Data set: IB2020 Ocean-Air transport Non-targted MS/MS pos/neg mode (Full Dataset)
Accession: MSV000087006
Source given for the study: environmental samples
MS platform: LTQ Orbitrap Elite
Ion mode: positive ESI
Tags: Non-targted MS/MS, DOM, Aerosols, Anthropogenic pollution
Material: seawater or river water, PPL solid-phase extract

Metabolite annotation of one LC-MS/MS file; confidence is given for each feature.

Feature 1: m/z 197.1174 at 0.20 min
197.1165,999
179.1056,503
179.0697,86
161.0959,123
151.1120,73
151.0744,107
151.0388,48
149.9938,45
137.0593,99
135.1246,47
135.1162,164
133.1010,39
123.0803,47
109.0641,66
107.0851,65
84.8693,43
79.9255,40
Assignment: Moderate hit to Loliolide, CC1(C)CC(O)CC2(C)OC(=O)C=C12; C11H16O3 as [M+H]+. The formula is firmer than the structure.
Annotated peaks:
197.1165 = C11H17O3+ (precursor)
179.1056 = C11H15O2+ loss of H2O
161.0959 = C11H13O+ loss of 2 H2O
151.1120 = C10H15O+ loss of CH2O2
151.0744 = C9H11O2+ loss of C2H6O
137.0593 = C8H9O2+ loss of C3H8O
135.1162 = C10H15+ loss of CH2O3
133.1010 = C10H13+ loss of CH2O2 + H2O
123.0803 = C8H11O+ loss of C3H6O2
109.0641 = C7H9O+ loss of C4H8O2
107.0851 = C8H11+ loss of C3H6O3

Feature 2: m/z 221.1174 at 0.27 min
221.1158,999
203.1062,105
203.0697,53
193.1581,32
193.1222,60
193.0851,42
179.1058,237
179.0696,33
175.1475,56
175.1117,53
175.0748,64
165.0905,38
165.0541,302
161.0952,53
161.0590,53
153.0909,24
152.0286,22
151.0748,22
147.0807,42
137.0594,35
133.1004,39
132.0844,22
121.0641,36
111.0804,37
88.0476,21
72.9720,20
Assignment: Ion formula C13H17O3+; adduct and structure open. (p = 1.00).
Annotated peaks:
221.1158 = C13H17O3+ (precursor)
203.1062 = C13H15O2+ loss of H2O
193.1222 = C12H17O2+ loss of CO
193.0851 = C11H13O3+ loss of C2H4
179.1058 = C11H15O2+ loss of C2H2O
179.0696 = C10H11O3+ loss of C3H6
175.1117 = C12H15O+ loss of CH2O2
175.0748 = C11H11O2+ loss of C2H6O
165.0905 = C10H13O2+ loss of C3H4O
165.0541 = C9H9O3+ loss of C4H8
161.0952 = C11H13O+ loss of C2H4O2
161.0590 = C10H9O2+ loss of C3H8O
153.0909 = C9H13O2+ loss of C4H4O
151.0748 = C9H11O2+ loss of C4H6O
147.0807 = C10H11O+ loss of C3H6O2
137.0594 = C8H9O2+ loss of C5H8O
133.1004 = C10H13+ loss of C3H4O3
121.0641 = C8H9O+
111.0804 = C7H11O+

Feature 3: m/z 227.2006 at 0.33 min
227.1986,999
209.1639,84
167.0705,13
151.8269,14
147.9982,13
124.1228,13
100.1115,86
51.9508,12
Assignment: Unassigned.

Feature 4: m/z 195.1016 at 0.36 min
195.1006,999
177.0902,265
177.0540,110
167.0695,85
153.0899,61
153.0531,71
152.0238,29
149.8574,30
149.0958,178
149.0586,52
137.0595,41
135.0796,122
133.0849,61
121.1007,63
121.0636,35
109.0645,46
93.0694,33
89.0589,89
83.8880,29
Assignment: Ion C11H15O3+, likely [M+H]+ of C11H14O3; structure open. (p = 0.97).
Annotated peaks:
195.1006 = C11H15O3+ (precursor)
177.0902 = C11H13O2+ loss of H2O
167.0695 = C9H11O3+ loss of C2H4
153.0899 = C9H13O2+ loss of C2H2O
153.0531 = C8H9O3+ loss of C3H6
149.0958 = C10H13O+ loss of CH2O2
149.0586 = C9H9O2+ loss of C2H6O
137.0595 = C8H9O2+ loss of C3H6O
135.0796 = C9H11O+ loss of C2H4O2
121.1007 = C9H13+ loss of C2H2O3
121.0636 = C8H9O+ loss of C3H6O2
109.0645 = C7H9O+ loss of C4H6O2
93.0694 = C7H9+

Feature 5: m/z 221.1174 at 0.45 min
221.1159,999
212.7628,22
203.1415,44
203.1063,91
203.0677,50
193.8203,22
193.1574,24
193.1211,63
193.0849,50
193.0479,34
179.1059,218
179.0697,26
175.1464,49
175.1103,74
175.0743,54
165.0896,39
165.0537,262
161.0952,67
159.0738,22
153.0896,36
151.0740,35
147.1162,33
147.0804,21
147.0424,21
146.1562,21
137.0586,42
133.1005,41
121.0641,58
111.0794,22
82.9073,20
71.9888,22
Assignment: Ion formula C13H17O3+; adduct and structure open. (p = 1.00).
Annotated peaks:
221.1159 = C13H17O3+ (precursor)
203.1063 = C13H15O2+ loss of H2O
193.1211 = C12H17O2+ loss of CO
193.0849 = C11H13O3+ loss of C2H4
179.1059 = C11H15O2+ loss of C2H2O
179.0697 = C10H11O3+ loss of C3H6
175.1103 = C12H15O+ loss of CH2O2
175.0743 = C11H11O2+ loss of C2H6O
165.0896 = C10H13O2+ loss of C3H4O
165.0537 = C9H9O3+ loss of C4H8
161.0952 = C11H13O+ loss of C2H4O2
153.0896 = C9H13O2+ loss of C4H4O
151.0740 = C9H11O2+ loss of C4H6O
147.1162 = C11H15+ loss of C2H2O3
147.0804 = C10H11O+ loss of C3H6O2
137.0586 = C8H9O2+ loss of C5H8O
133.1005 = C10H13+ loss of C3H4O3
121.0641 = C8H9O+
111.0794 = C7H11O+

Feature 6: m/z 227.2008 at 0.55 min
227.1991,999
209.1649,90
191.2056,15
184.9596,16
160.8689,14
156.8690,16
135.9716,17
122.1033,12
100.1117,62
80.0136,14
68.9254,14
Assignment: No annotation.

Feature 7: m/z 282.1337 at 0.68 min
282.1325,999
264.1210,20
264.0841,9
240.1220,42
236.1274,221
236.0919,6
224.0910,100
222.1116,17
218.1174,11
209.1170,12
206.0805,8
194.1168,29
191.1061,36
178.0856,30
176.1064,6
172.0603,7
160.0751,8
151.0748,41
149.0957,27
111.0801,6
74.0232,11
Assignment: Ion C14H20NO5+, likely [M+H]+ of C14H19NO5; structure open. Likely class: Carboxylic acids and derivatives. (p = 0.98).
Annotated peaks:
282.1325 = C14H20NO5+ (precursor)
240.1220 = C12H18NO4+ loss of C2H2O
236.1274 = C13H18NO3+ loss of CH2O2
224.0910 = C11H14NO4+ loss of C3H6O
222.1116 = C12H16NO3+ loss of C2H4O2
218.1174 = C13H16NO2+ loss of CH2O2 + H2O
209.1170 = C12H17O3+ loss of C2H3NO2
194.1168 = C11H16NO2+ loss of C3H4O3
191.1061 = C12H15O2+ loss of C2H5NO3
178.0856 = C10H12NO2+
151.0748 = C9H11O2+
149.0957 = C10H13O+
74.0232 = C2H4NO2+

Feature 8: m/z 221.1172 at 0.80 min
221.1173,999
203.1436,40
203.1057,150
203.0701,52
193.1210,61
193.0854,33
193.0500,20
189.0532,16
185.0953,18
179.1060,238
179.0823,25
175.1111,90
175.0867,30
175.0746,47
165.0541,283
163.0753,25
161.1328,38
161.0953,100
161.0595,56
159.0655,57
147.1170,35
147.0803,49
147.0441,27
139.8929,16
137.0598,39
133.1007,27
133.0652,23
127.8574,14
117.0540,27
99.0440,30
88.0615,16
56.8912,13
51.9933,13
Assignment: Ion formula C13H17O3+; adduct and structure open. (p = 1.00).
Annotated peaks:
221.1173 = C13H17O3+ (precursor)
203.1057 = C13H15O2+ loss of H2O
193.1210 = C12H17O2+ loss of CO
193.0854 = C11H13O3+ loss of C2H4
185.0953 = C13H13O+ loss of 2 H2O
179.1060 = C11H15O2+ loss of C2H2O
175.1111 = C12H15O+ loss of CH2O2
175.0746 = C11H11O2+ loss of C2H6O
165.0541 = C9H9O3+ loss of C4H8
163.0753 = C10H11O2+ loss of C3H6O
161.0953 = C11H13O+ loss of C2H4O2
161.0595 = C10H9O2+ loss of C3H8O
147.1170 = C11H15+ loss of C2H2O3
147.0803 = C10H11O+ loss of C3H6O2
147.0441 = C9H7O2+ loss of C4H10O
137.0598 = C8H9O2+ loss of C5H8O
133.1007 = C10H13+ loss of C3H4O3
133.0652 = C9H9O+ loss of C4H8O2
117.0540 = C5H9O3+
99.0440 = C5H7O2+

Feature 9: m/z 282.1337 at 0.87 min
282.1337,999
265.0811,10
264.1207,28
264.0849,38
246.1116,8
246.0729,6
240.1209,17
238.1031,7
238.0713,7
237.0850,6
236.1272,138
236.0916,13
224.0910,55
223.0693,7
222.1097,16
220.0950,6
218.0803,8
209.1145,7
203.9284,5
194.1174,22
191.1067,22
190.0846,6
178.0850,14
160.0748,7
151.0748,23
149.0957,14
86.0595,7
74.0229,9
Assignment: Ion C14H20NO5+, likely [M+H]+ of C14H19NO5; structure open. Likely class: Carboxylic acids and derivatives. (p = 0.96).
Annotated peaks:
282.1337 = C14H20NO5+ (precursor)
246.1116 = C14H16NO3+ loss of 2 H2O
236.1272 = C13H18NO3+ loss of CH2O2
236.0916 = C12H14NO4+ loss of C2H6O
224.0910 = C11H14NO4+ loss of C3H6O
220.0950 = C12H14NO3+ loss of C2H6O2
218.0803 = C12H12NO3+ loss of C2H8O2
194.1174 = C11H16NO2+ loss of C3H4O3
191.1067 = C12H15O2+ loss of C2H5NO3
190.0846 = C11H12NO2+ loss of C3H8O3
178.0850 = C10H12NO2+
160.0748 = C10H10NO+
151.0748 = C9H11O2+
149.0957 = C10H13O+
86.0595 = C4H8NO+
74.0229 = C2H4NO2+

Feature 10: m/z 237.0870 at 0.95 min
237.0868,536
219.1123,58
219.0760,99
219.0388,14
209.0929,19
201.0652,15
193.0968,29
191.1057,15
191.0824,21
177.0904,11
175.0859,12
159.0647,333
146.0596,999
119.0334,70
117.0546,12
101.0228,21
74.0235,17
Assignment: Ion formula C11H13N2O4+; adduct and structure open. (p = 0.96).
Annotated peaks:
237.0868 = C11H13N2O4+ (precursor)
219.0760 = C11H11N2O3+ loss of H2O
159.0647 = C7H11O4+ loss of C4H2N2
146.0596 = C9H8NO+ loss of C2H5NO3
119.0334 = C4H7O4+
Possible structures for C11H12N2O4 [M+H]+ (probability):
0.14 3-(3-hydroxy-2-oxo-2,3-dihydro-1H-indol-3-yl)-alanine, NC(CC1(O)C(=O)Nc2ccccc21)C(=O)O
0.86 not listed

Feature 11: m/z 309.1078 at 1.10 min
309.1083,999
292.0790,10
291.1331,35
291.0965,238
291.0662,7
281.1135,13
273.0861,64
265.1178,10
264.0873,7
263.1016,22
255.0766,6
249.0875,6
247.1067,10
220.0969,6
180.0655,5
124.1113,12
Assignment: Ion formula C14H17N2O6+; adduct and structure open. (p = 1.00).
Annotated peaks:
309.1083 = C14H17N2O6+ (precursor)
291.0965 = C14H15N2O5+ loss of H2O
273.0861 = C14H13N2O4+ loss of 2 H2O
265.1178 = C13H17N2O4+ loss of CO2
263.1016 = C13H15N2O4+ loss of CH2O2
247.1067 = C13H15N2O3+ loss of CH2O3
124.1113 = C8H14N+
Possible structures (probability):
0.21 Indicaxanthin, O=C([O-])C1=CC(=CC=[N+]2CCCC2C(=O)O)CC(C(=O)O)N1 as [M+H]+
0.04 O=C(O)C1=NC(C(=O)O)CC(C=CNC(CCCO)C(=O)O)=C1 as [M+H-H2O]+
0.75 not listed

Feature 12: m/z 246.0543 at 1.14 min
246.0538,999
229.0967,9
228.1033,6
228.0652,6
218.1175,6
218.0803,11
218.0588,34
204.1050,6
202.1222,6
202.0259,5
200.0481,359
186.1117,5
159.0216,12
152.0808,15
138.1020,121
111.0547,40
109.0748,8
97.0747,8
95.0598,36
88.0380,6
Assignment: Level 4: C8H11N3O4S | [M+H]+.
Annotated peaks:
246.0538 = C8H12N3O4S+ (precursor)
218.0588 = C7H12N3O3S+ loss of CO
200.0481 = C7H10N3O2S+ loss of CH2O2
152.0808 = C7H10N3O+ loss of CH2O3S
138.1020 = C7H12N3+
111.0547 = C5H7N2O+
95.0598 = C5H7N2+
